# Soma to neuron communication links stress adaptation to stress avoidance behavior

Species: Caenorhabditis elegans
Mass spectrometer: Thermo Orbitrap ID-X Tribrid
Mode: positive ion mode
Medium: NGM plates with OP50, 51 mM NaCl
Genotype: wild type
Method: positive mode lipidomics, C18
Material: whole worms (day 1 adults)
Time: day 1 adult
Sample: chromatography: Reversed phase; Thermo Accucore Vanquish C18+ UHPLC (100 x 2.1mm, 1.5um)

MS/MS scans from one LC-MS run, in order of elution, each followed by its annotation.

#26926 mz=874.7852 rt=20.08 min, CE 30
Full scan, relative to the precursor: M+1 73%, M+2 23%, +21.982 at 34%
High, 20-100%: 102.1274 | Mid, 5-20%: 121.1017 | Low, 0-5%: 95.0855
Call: The ion is C55H104NO6+. Class: Glycerolipids.
Peaks:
  m/z 95.0855 C7H11+
  m/z 121.1017 C9H13+

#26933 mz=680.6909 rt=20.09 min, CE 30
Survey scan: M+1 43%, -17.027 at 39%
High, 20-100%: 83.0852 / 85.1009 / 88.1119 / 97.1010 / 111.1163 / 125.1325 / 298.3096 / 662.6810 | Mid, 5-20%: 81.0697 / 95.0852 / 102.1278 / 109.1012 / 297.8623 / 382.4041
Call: C44H90NO3+; most likely C44H89NO3 as [M+H]+. No structure assigned. Class: Sphingolipids.
Peaks:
  m/z 81.0697 C6H9+
  m/z 83.0852 C6H11+
  m/z 85.1009 C6H13+
  m/z 88.1119 C5H14N+
  m/z 95.0852 C7H11+
  m/z 97.1010 C7H13+
  m/z 102.1278 C6H16N+
  m/z 109.1012 C8H13+
  m/z 111.1163 C8H15+
  m/z 125.1325 C9H17+
  m/z 298.3096 C19H40NO+
  m/z 382.4041 C25H52NO+
  m/z 662.6810 C44H88NO2+ loss of H2O

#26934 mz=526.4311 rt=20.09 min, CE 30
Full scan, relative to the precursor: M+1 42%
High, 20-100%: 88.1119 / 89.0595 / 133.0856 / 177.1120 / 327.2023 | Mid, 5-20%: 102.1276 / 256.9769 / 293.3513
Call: The ion is C27H60NO8+. Class: Organooxygen compounds.

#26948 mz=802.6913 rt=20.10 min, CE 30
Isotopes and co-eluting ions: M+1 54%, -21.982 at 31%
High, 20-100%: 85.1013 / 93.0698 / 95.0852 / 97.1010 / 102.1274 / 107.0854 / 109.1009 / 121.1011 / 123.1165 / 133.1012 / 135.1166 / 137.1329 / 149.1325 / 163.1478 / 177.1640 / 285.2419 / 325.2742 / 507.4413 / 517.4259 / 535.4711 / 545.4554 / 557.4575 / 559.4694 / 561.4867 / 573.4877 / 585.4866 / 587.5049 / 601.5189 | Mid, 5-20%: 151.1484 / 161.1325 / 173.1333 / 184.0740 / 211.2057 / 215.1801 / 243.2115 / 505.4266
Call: The ion is C50H92NO6+. Class: Glycerolipids.
Peaks:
  m/z 85.1013 C6H13+
  m/z 93.0698 C7H9+
  m/z 95.0852 C7H11+
  m/z 97.1010 C7H13+
  m/z 107.0854 C8H11+
  m/z 109.1009 C8H13+
  m/z 121.1011 C9H13+
  m/z 123.1165 C9H15+
  m/z 133.1012 C10H13+
  m/z 135.1166 C10H15+
  m/z 137.1329 C10H17+
  m/z 149.1325 C11H17+
  m/z 151.1484 C11H19+
  m/z 161.1325 C12H17+
  m/z 163.1478 C12H19+
  m/z 177.1640 C13H21+
  m/z 211.2057 C14H27O+
  m/z 285.2419 C17H33O3+
  m/z 535.4711 C34H63O4+
  m/z 545.4554 C35H61O4+
  m/z 559.4694 C36H63O4+
  m/z 561.4867 C36H65O4+
  m/z 573.4877 C37H65O4+
  m/z 585.4866 C38H65O4+
  m/z 601.5189 C39H69O4+

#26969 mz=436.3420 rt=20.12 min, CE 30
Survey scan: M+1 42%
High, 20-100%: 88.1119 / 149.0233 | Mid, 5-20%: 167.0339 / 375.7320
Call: The ion is C26H46NO4+. Class: Benzene and substituted derivatives.
Peaks:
  m/z 149.0233 C8H5O3+
  m/z 167.0339 C8H7O4+

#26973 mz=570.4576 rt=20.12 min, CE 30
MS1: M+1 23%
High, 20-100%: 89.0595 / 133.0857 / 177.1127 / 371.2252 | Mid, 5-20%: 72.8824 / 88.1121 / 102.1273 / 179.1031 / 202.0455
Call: C29H64NO9+; most likely C29H60O9 as [M+NH4]+. No structure assigned. Class: Organooxygen compounds.
Candidates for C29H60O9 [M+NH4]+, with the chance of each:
  CCCCCCCCCCCC(C)OCCOCCOCCOCCOCCOCCOCCOCCO, p=0.26
  CCCCCCCCCCCCCOCCOCCOCCOCCOCCOCCOCCOCCO, p=0.14
  CCCCCCCCCCC(CC)OCCOCCOCCOCCOCCOCCOCCOCCO (in silico), p=0.04
  CCCCCCC(CCCCCC)OCCOCCOCCOCCOCCOCCOCCOCCO (in silico), p=0.03
  not listed, p=0.53
Peaks:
  m/z 89.0595 C4H9O2+
  m/z 133.0857 C6H13O3+

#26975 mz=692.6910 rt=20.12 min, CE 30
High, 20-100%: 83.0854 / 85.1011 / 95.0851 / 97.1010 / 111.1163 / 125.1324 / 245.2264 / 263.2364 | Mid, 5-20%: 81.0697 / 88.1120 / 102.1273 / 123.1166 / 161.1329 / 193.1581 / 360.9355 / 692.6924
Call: The ion is C45H90NO3+.
Candidates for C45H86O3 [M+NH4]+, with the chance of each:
  henicos-6-enyl 24-hydroxytetracos-10-enoate, CCCCCCCCCCCCCCC=CCCCCCOC(=O)CCCCCCCCC=CCCCCCCCCCCCCCO, p=0.05
  bis[(Z)-docos-13-enyl] carbonate, CCCCCCCCC=CCCCCCCCCCCCCOC(=O)OCCCCCCCCCCCCC=CCCCCCCCC, p=0.04
  27-hydroxyheptacosyl (9Z,12Z)-octadeca-9,12-dienoate, CCCCCC=CCC=CCCCCCCCC(=O)OCCCCCCCCCCCCCCCCCCCCCCCCCCCO, p=0.04
  not listed, p=0.87
Peaks:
  m/z 81.0697 C6H9+
  m/z 83.0854 C6H11+
  m/z 85.1011 C6H13+
  m/z 95.0851 C7H11+
  m/z 97.1010 C7H13+
  m/z 111.1163 C8H15+
  m/z 123.1166 C9H15+
  m/z 125.1324 C9H17+
  m/z 161.1329 C12H17+
  m/z 193.1581 C13H21O+
  m/z 245.2264 C18H29+
  m/z 263.2364 C18H31O+
  m/z 692.6924 C45H90NO3+ (precursor)

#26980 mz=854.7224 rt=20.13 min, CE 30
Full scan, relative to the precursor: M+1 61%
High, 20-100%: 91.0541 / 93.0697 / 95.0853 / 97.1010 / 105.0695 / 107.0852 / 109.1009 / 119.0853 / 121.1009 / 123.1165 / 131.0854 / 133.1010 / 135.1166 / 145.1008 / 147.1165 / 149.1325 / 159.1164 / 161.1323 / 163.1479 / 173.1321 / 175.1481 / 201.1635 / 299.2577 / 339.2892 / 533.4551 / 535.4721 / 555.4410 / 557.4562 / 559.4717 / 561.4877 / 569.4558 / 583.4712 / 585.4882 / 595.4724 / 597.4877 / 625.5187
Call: Level 3: TG 51:6 | C54H92O6 | [M+NH4]+.
Peaks:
  m/z 91.0541 C7H7+
  m/z 93.0697 C7H9+
  m/z 95.0853 C7H11+
  m/z 97.1010 C7H13+
  m/z 105.0695 C8H9+
  m/z 107.0852 C8H11+
  m/z 109.1009 C8H13+
  m/z 119.0853 C9H11+
  m/z 121.1009 C9H13+
  m/z 123.1165 C9H15+
  m/z 131.0854 C10H11+
  m/z 133.1010 C10H13+
  m/z 135.1166 C10H15+
  m/z 145.1008 C11H13+
  m/z 147.1165 C11H15+
  m/z 149.1325 C11H17+
  m/z 159.1164 C12H15+
  m/z 161.1323 C12H17+
  m/z 163.1479 C12H19+
  m/z 173.1321 C13H17+
  m/z 175.1481 C13H19+
  m/z 201.1635 C15H21+
  m/z 299.2577 C18H35O3+
  m/z 339.2892 C21H39O3+
  m/z 533.4551 C34H61O4+
  m/z 535.4721 C34H63O4+
  m/z 555.4410 C36H59O4+
  m/z 557.4562 C36H61O4+
  m/z 559.4717 C36H63O4+
  m/z 561.4877 C36H65O4+
  m/z 569.4558 C37H61O4+
  m/z 583.4712 C38H63O4+
  m/z 585.4882 C38H65O4+
  m/z 595.4724 C39H63O4+
  m/z 597.4877 C39H65O4+
  m/z 625.5187 C41H69O4+
